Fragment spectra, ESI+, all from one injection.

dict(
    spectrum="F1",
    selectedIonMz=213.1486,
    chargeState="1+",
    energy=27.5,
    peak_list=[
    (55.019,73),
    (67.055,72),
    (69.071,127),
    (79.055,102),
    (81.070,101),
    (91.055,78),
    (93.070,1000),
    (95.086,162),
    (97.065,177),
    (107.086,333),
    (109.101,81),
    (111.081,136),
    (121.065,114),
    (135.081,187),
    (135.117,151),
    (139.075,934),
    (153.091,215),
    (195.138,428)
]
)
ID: Composition C12H21O3+; not identified further.
Peaks: 195.138 = C12H19O2+ loss of H2O; 153.091 = C9H13O2+ loss of C3H8O; 139.075 = C8H11O2+ loss of C4H10O; 135.117 = C10H15+ loss of C2H6O3; 135.081 = C9H11O+ loss of C3H10O2; 111.081 = C7H11O+; 109.101 = C8H13+; 107.086 = C8H11+; 97.065 = C6H9O+; 95.086 = C7H11+; 93.070 = C7H9+; 91.055 = C7H7+; 81.070 = C6H9+; 79.055 = C6H7+; 69.071 = C5H9+; 67.055 = C5H7+; 55.019 = C3H3O+

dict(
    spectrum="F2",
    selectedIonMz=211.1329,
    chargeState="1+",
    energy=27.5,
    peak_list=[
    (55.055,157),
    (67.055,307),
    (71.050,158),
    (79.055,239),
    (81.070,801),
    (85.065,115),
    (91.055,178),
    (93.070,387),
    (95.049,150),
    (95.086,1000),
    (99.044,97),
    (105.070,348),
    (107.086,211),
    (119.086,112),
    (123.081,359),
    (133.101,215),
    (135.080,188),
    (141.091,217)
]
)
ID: C12H19O3+; most likely C12H18O3 as [M+H]+. No structure assigned.
Structure candidates for C12H18O3 [M+H]+, most likely first: 2-furan-octanoic acid, O=C(O)CCCCCCCc1ccco1: 0.14; something else: 0.86
Peaks: 141.091 = C8H13O2+ loss of C4H6O; 135.080 = C9H11O+ loss of C3H8O2; 133.101 = C10H13+ loss of C2H6O3; 123.081 = C8H11O+ loss of C4H8O2; 119.086 = C9H11+ loss of C3H8O3; 107.086 = C8H11+; 105.070 = C8H9+; 99.044 = C5H7O2+; 95.086 = C7H11+; 95.049 = C6H7O+; 93.070 = C7H9+; 91.055 = C7H7+; 85.065 = C5H9O+; 81.070 = C6H9+; 79.055 = C6H7+; 71.050 = C4H7O+; 67.055 = C5H7+; 55.055 = C4H7+

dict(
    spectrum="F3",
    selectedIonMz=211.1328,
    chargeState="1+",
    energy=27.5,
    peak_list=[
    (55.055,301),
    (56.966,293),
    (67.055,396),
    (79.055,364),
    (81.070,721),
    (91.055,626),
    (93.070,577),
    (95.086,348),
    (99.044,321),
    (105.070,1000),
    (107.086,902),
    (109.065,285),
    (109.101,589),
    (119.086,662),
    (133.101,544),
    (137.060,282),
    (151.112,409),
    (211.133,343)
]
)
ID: C12H19O3+; most likely C12H18O3 as [M+H]+. No structure assigned.
Peaks: 211.133 = C12H19O3+ (precursor); 151.112 = C10H15O+ loss of C2H4O2; 137.060 = C8H9O2+ loss of C4H10O; 133.101 = C10H13+ loss of C2H6O3; 119.086 = C9H11+ loss of C3H8O3; 109.101 = C8H13+; 109.065 = C7H9O+; 107.086 = C8H11+; 105.070 = C8H9+; 99.044 = C5H7O2+; 95.086 = C7H11+; 93.070 = C7H9+; 91.055 = C7H7+; 81.070 = C6H9+; 79.055 = C6H7+; 67.055 = C5H7+; 55.055 = C4H7+

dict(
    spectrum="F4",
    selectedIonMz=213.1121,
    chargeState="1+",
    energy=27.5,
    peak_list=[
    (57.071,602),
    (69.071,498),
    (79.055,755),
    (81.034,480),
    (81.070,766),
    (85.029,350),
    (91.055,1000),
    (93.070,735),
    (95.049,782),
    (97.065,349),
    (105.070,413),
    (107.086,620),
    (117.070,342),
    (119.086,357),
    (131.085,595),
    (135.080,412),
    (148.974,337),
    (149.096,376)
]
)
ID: Composition C11H17O4+; not identified further.
Peaks: 149.096 = C10H13O+ loss of CH2O2 + H2O; 135.080 = C9H11O+ loss of C2H6O3; 131.085 = C10H11+ loss of CH6O4; 119.086 = C9H11+ loss of C2H6O4; 117.070 = C9H9+ loss of C2H8O4; 107.086 = C8H11+; 105.070 = C8H9+; 97.065 = C6H9O+; 95.049 = C6H7O+; 93.070 = C7H9+; 91.055 = C7H7+; 85.029 = C4H5O2+; 81.070 = C6H9+; 81.034 = C5H5O+; 79.055 = C6H7+; 69.071 = C5H9+; 57.071 = C4H9+

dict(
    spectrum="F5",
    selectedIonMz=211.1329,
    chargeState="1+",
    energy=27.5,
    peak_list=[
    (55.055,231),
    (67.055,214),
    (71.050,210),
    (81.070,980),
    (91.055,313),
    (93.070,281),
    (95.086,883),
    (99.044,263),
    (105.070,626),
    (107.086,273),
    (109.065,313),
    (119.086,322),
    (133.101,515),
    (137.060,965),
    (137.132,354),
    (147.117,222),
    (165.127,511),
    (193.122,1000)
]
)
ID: Composition C12H19O3+; not identified further.
Peaks: 193.122 = C12H17O2+ loss of H2O; 165.127 = C11H17O+ loss of CH2O2; 147.117 = C11H15+ loss of CH2O2 + H2O; 137.132 = C10H17+ loss of C2H2O3; 137.060 = C8H9O2+ loss of C4H10O; 133.101 = C10H13+ loss of C2H6O3; 119.086 = C9H11+ loss of C3H8O3; 109.065 = C7H9O+; 107.086 = C8H11+; 105.070 = C8H9+; 99.044 = C5H7O2+; 95.086 = C7H11+; 93.070 = C7H9+; 91.055 = C7H7+; 81.070 = C6H9+; 71.050 = C4H7O+; 67.055 = C5H7+; 55.055 = C4H7+

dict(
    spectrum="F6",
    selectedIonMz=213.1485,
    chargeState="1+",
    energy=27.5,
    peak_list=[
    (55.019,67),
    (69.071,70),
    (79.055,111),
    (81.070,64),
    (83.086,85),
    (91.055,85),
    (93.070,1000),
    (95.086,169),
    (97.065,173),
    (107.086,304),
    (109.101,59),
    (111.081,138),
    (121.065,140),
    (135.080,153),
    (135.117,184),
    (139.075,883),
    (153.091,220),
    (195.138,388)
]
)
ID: C12H21O3+; most likely C12H20O3 as [M+H]+. No structure assigned.
Peaks: 195.138 = C12H19O2+ loss of H2O; 153.091 = C9H13O2+ loss of C3H8O; 139.075 = C8H11O2+ loss of C4H10O; 135.117 = C10H15+ loss of C2H6O3; 135.080 = C9H11O+ loss of C3H10O2; 111.081 = C7H11O+; 109.101 = C8H13+; 107.086 = C8H11+; 97.065 = C6H9O+; 95.086 = C7H11+; 93.070 = C7H9+; 91.055 = C7H7+; 83.086 = C6H11+; 81.070 = C6H9+; 79.055 = C6H7+; 69.071 = C5H9+; 55.019 = C3H3O+

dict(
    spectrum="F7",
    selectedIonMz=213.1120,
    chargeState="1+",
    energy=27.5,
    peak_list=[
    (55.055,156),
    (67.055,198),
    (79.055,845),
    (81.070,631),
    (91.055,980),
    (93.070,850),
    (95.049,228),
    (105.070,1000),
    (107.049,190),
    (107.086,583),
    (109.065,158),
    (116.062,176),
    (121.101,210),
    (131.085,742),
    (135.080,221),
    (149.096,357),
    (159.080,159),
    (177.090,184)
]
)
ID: C11H17O4+; most likely C11H16O4 as [M+H]+. No structure assigned.
Peaks: 177.090 = C11H13O2+ loss of 2 H2O; 159.080 = C11H11O+ loss of 3 H2O; 149.096 = C10H13O+ loss of CH2O2 + H2O; 135.080 = C9H11O+ loss of C2H6O3; 131.085 = C10H11+ loss of CH6O4; 121.101 = C9H13+ loss of C2H4O4; 116.062 = C9H8+•; 109.065 = C7H9O+; 107.086 = C8H11+; 107.049 = C7H7O+; 105.070 = C8H9+; 95.049 = C6H7O+; 93.070 = C7H9+; 91.055 = C7H7+; 81.070 = C6H9+; 79.055 = C6H7+; 67.055 = C5H7+; 55.055 = C4H7+

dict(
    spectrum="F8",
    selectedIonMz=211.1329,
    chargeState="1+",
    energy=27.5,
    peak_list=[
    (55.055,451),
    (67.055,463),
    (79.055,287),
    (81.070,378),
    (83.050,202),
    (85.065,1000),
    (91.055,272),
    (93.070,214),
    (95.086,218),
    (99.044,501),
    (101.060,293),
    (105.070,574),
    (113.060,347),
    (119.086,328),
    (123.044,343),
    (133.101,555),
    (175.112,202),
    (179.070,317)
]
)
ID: Composition C12H19O3+; not identified further.
Peaks: 175.112 = C12H15O+ loss of 2 H2O; 133.101 = C10H13+ loss of C2H6O3; 123.044 = C7H7O2+ loss of C5H12O; 119.086 = C9H11+ loss of C3H8O3; 113.060 = C6H9O2+ loss of C6H10O; 105.070 = C8H9+; 101.060 = C5H9O2+; 99.044 = C5H7O2+; 95.086 = C7H11+; 93.070 = C7H9+; 91.055 = C7H7+; 85.065 = C5H9O+; 83.050 = C5H7O+; 81.070 = C6H9+; 79.055 = C6H7+; 67.055 = C5H7+; 55.055 = C4H7+

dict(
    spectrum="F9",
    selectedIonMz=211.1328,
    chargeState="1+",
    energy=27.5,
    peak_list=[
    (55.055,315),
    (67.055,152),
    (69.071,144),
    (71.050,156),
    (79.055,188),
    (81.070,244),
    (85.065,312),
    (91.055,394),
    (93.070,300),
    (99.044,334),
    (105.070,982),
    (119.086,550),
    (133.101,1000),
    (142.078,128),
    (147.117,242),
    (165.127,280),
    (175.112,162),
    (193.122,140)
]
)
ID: C12H19O3+; most likely C12H18O3 as [M+H]+. No structure assigned.
Peaks: 193.122 = C12H17O2+ loss of H2O; 175.112 = C12H15O+ loss of 2 H2O; 165.127 = C11H17O+ loss of CH2O2; 147.117 = C11H15+ loss of CH2O2 + H2O; 142.078 = C11H10+•; 133.101 = C10H13+ loss of C2H6O3; 119.086 = C9H11+ loss of C3H8O3; 105.070 = C8H9+; 99.044 = C5H7O2+; 93.070 = C7H9+; 91.055 = C7H7+; 85.065 = C5H9O+; 81.070 = C6H9+; 79.055 = C6H7+; 71.050 = C4H7O+; 69.071 = C5H9+; 67.055 = C5H7+; 55.055 = C4H7+

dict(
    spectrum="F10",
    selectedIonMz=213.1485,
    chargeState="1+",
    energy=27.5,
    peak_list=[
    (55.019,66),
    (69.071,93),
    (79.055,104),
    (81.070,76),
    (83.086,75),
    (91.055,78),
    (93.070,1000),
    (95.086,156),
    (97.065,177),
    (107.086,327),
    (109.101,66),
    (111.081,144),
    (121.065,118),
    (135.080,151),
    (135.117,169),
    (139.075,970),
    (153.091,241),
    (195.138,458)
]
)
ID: C12H21O3+; most likely C12H20O3 as [M+H]+. No structure assigned.
Peaks: 195.138 = C12H19O2+ loss of H2O; 153.091 = C9H13O2+ loss of C3H8O; 139.075 = C8H11O2+ loss of C4H10O; 135.117 = C10H15+ loss of C2H6O3; 135.080 = C9H11O+ loss of C3H10O2; 111.081 = C7H11O+; 109.101 = C8H13+; 107.086 = C8H11+; 97.065 = C6H9O+; 95.086 = C7H11+; 93.070 = C7H9+; 91.055 = C7H7+; 83.086 = C6H11+; 81.070 = C6H9+; 79.055 = C6H7+; 69.071 = C5H9+; 55.019 = C3H3O+

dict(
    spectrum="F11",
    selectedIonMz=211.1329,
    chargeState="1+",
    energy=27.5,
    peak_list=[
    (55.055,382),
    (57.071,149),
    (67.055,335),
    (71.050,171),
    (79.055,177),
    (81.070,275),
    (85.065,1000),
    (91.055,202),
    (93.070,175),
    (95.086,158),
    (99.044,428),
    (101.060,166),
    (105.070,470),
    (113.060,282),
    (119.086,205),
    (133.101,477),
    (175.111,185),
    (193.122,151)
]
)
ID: Composition C12H19O3+; not identified further.
Peaks: 193.122 = C12H17O2+ loss of H2O; 175.111 = C12H15O+ loss of 2 H2O; 133.101 = C10H13+ loss of C2H6O3; 119.086 = C9H11+ loss of C3H8O3; 113.060 = C6H9O2+ loss of C6H10O; 105.070 = C8H9+; 101.060 = C5H9O2+; 99.044 = C5H7O2+; 95.086 = C7H11+; 93.070 = C7H9+; 91.055 = C7H7+; 85.065 = C5H9O+; 81.070 = C6H9+; 79.055 = C6H7+; 71.050 = C4H7O+; 67.055 = C5H7+; 57.071 = C4H9+; 55.055 = C4H7+

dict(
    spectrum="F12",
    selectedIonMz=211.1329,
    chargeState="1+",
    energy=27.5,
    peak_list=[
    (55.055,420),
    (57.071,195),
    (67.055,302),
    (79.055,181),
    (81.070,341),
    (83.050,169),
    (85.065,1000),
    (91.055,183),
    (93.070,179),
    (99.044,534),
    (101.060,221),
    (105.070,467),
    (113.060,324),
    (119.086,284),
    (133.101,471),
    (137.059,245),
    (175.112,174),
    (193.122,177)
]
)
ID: Composition C12H19O3+; not identified further.
Peaks: 193.122 = C12H17O2+ loss of H2O; 175.112 = C12H15O+ loss of 2 H2O; 137.059 = C8H9O2+ loss of C4H10O; 133.101 = C10H13+ loss of C2H6O3; 119.086 = C9H11+ loss of C3H8O3; 113.060 = C6H9O2+ loss of C6H10O; 105.070 = C8H9+; 101.060 = C5H9O2+; 99.044 = C5H7O2+; 93.070 = C7H9+; 91.055 = C7H7+; 85.065 = C5H9O+; 83.050 = C5H7O+; 81.070 = C6H9+; 79.055 = C6H7+; 67.055 = C5H7+; 57.071 = C4H9+; 55.055 = C4H7+

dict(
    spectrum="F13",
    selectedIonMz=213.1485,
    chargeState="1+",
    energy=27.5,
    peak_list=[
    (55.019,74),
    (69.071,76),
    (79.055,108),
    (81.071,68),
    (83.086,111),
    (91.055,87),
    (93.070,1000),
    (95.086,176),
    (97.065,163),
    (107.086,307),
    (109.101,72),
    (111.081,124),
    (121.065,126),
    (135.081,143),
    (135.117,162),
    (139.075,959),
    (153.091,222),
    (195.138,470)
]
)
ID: C12H21O3+; most likely C12H20O3 as [M+H]+. No structure assigned.
Peaks: 195.138 = C12H19O2+ loss of H2O; 153.091 = C9H13O2+ loss of C3H8O; 139.075 = C8H11O2+ loss of C4H10O; 135.117 = C10H15+ loss of C2H6O3; 135.081 = C9H11O+ loss of C3H10O2; 111.081 = C7H11O+; 109.101 = C8H13+; 107.086 = C8H11+; 97.065 = C6H9O+; 95.086 = C7H11+; 93.070 = C7H9+; 91.055 = C7H7+; 83.086 = C6H11+; 81.071 = C6H9+; 79.055 = C6H7+; 69.071 = C5H9+; 55.019 = C3H3O+

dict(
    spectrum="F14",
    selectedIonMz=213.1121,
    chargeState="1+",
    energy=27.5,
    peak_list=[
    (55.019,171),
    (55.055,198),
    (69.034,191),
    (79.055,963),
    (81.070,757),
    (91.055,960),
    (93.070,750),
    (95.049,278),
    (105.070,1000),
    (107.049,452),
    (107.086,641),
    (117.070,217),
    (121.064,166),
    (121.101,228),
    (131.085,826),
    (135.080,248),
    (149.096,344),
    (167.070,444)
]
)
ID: Composition C11H17O4+; not identified further.
Peaks: 167.070 = C9H11O3+ loss of C2H6O; 149.096 = C10H13O+ loss of CH2O2 + H2O; 135.080 = C9H11O+ loss of C2H6O3; 131.085 = C10H11+ loss of CH6O4; 121.101 = C9H13+ loss of C2H4O4; 121.064 = C8H9O+ loss of C3H8O3; 117.070 = C9H9+ loss of C2H8O4; 107.086 = C8H11+; 107.049 = C7H7O+; 105.070 = C8H9+; 95.049 = C6H7O+; 93.070 = C7H9+; 91.055 = C7H7+; 81.070 = C6H9+; 79.055 = C6H7+; 69.034 = C4H5O+; 55.055 = C4H7+; 55.019 = C3H3O+

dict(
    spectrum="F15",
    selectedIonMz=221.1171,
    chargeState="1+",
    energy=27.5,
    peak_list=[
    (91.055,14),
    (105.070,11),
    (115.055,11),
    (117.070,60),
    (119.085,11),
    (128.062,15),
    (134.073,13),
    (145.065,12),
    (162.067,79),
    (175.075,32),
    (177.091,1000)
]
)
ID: Composition C13H17O3+; not identified further.
Peaks: 177.091 = C11H13O2+ loss of C2H4O; 117.070 = C9H9+

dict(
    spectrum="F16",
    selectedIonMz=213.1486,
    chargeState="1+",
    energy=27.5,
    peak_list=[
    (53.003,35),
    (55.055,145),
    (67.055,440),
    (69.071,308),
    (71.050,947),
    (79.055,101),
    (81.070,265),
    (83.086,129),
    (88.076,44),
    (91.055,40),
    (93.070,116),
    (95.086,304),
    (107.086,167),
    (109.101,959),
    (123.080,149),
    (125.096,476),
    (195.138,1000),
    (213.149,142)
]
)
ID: Composition C12H21O3+; not identified further.
Peaks: 213.149 = C12H21O3+ (precursor); 195.138 = C12H19O2+ loss of H2O; 125.096 = C8H13O+ loss of C4H8O2; 123.080 = C8H11O+ loss of C4H10O2; 109.101 = C8H13+; 107.086 = C8H11+; 95.086 = C7H11+; 93.070 = C7H9+; 91.055 = C7H7+; 83.086 = C6H11+; 81.070 = C6H9+; 79.055 = C6H7+; 71.050 = C4H7O+; 69.071 = C5H9+; 67.055 = C5H7+; 55.055 = C4H7+

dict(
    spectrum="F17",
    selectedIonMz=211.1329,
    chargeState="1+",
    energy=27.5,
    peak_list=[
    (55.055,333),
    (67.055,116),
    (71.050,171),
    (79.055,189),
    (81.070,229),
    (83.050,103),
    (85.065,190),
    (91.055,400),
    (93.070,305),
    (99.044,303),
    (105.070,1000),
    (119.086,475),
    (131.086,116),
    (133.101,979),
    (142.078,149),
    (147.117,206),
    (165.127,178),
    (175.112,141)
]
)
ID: C12H19O3+; most likely C12H18O3 as [M+H]+. No structure assigned.
Peaks: 175.112 = C12H15O+ loss of 2 H2O; 165.127 = C11H17O+ loss of CH2O2; 147.117 = C11H15+ loss of CH2O2 + H2O; 142.078 = C11H10+•; 133.101 = C10H13+ loss of C2H6O3; 131.086 = C10H11+ loss of C2H8O3; 119.086 = C9H11+ loss of C3H8O3; 105.070 = C8H9+; 99.044 = C5H7O2+; 93.070 = C7H9+; 91.055 = C7H7+; 85.065 = C5H9O+; 83.050 = C5H7O+; 81.070 = C6H9+; 79.055 = C6H7+; 71.050 = C4H7O+; 67.055 = C5H7+; 55.055 = C4H7+

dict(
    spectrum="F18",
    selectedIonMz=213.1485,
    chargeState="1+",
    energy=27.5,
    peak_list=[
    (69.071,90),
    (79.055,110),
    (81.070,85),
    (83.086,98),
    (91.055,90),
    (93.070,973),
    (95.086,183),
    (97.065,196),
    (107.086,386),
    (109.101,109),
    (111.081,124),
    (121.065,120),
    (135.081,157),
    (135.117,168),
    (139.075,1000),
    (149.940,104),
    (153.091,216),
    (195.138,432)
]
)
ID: Composition C12H21O3+; not identified further.
Peaks: 195.138 = C12H19O2+ loss of H2O; 153.091 = C9H13O2+ loss of C3H8O; 139.075 = C8H11O2+ loss of C4H10O; 135.117 = C10H15+ loss of C2H6O3; 135.081 = C9H11O+ loss of C3H10O2; 111.081 = C7H11O+; 109.101 = C8H13+; 107.086 = C8H11+; 97.065 = C6H9O+; 95.086 = C7H11+; 93.070 = C7H9+; 91.055 = C7H7+; 83.086 = C6H11+; 81.070 = C6H9+; 79.055 = C6H7+; 69.071 = C5H9+

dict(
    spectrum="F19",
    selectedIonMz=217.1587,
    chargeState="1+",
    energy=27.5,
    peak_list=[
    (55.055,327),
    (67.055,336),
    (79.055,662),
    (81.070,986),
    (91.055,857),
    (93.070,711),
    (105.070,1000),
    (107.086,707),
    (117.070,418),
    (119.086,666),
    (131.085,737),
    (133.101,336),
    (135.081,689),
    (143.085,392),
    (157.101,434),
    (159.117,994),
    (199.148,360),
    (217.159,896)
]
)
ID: Composition C15H21O+; not identified further.
Peaks: 217.159 = C15H21O+ (precursor); 199.148 = C15H19+ loss of H2O; 159.117 = C12H15+ loss of C3H6O; 157.101 = C12H13+ loss of C3H8O; 143.085 = C11H11+ loss of C4H10O; 135.081 = C9H11O+ loss of C6H10; 133.101 = C10H13+ loss of C5H8O; 131.085 = C10H11+ loss of C5H10O; 119.086 = C9H11+ loss of C6H10O; 117.070 = C9H9+; 107.086 = C8H11+; 105.070 = C8H9+; 93.070 = C7H9+; 91.055 = C7H7+; 81.070 = C6H9+; 79.055 = C6H7+; 67.055 = C5H7+; 55.055 = C4H7+

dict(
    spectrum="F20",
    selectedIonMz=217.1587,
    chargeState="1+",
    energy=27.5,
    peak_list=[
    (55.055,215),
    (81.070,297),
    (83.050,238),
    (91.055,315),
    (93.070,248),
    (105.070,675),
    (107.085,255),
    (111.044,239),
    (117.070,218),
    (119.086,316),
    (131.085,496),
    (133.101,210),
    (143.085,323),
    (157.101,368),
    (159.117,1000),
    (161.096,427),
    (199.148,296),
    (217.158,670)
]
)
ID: Composition C15H21O+; not identified further.
Peaks: 217.158 = C15H21O+ (precursor); 199.148 = C15H19+ loss of H2O; 161.096 = C11H13O+ loss of C4H8; 159.117 = C12H15+ loss of C3H6O; 157.101 = C12H13+ loss of C3H8O; 143.085 = C11H11+ loss of C4H10O; 133.101 = C10H13+ loss of C5H8O; 131.085 = C10H11+ loss of C5H10O; 119.086 = C9H11+ loss of C6H10O; 117.070 = C9H9+; 107.085 = C8H11+; 105.070 = C8H9+; 93.070 = C7H9+; 91.055 = C7H7+; 83.050 = C5H7O+; 81.070 = C6H9+; 55.055 = C4H7+

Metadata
Study organism: Illicium henryi
Mass spectrometer: Q Exactive
Title: Reference metabolome of Illicium henryi, several tissues, redundant spectra removed
